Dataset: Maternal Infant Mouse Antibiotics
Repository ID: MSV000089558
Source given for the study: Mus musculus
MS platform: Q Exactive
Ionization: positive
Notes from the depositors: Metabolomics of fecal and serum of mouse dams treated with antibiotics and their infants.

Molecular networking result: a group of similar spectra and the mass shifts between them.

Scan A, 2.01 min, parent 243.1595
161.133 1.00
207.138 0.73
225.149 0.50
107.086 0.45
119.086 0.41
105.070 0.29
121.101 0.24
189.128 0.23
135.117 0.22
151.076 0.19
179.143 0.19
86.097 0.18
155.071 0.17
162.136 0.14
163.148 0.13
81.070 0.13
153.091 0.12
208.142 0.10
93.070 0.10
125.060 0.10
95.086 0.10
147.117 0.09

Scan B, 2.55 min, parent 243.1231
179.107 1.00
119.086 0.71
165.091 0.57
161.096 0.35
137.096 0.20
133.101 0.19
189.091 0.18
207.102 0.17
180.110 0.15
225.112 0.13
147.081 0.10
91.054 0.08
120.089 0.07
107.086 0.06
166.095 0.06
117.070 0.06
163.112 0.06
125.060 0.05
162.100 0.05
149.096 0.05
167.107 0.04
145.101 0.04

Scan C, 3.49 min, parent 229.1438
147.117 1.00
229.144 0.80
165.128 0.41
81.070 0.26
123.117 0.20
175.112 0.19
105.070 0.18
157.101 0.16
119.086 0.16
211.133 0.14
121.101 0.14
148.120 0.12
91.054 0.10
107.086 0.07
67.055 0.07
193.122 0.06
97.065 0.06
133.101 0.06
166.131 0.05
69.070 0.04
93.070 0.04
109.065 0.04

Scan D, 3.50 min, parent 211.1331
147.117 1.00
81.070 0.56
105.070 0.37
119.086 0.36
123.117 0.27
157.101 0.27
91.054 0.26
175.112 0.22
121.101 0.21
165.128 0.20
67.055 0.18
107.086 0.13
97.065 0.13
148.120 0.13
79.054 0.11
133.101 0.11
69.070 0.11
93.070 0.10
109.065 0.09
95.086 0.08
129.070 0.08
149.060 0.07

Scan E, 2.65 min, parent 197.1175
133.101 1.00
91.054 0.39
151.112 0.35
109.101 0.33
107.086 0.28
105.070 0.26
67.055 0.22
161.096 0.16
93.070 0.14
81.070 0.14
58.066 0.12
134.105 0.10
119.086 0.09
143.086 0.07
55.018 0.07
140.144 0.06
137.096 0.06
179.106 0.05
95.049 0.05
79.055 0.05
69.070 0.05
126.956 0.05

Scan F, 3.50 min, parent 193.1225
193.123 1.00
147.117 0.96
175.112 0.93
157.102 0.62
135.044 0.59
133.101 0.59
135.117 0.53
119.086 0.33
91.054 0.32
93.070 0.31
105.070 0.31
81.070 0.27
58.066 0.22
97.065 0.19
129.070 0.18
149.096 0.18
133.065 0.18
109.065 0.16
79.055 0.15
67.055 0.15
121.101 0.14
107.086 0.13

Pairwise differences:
C - D: 18.011 (+H2O)
A - C: 14.016 (+CH2)
C - F: 36.021 (+H4O2)
B - C: 13.979 (+O -H2)
D - E: 14.016 (+CH2)

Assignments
C: Level 3: C12H20O4 | [M+H]+ | FA 12:2;O2 or isomer. Class: fatty acid.
D: The ion is C12H19O3+.
A: analog of C with +CH2: C13H22O4 as [M+H]+ (level 3). Suggests one more CH2 (methylated form or homolog).
F: Assigned ions: 175.112 C12H15O+, 147.117 C11H15+. The ion is C12H17O2+.
B: The ion is C12H19O5+.
E: Assigned ions: 151.112 C10H15O+, 133.101 C10H13+, 91.054 C7H7+. The ion is C11H17O3+.
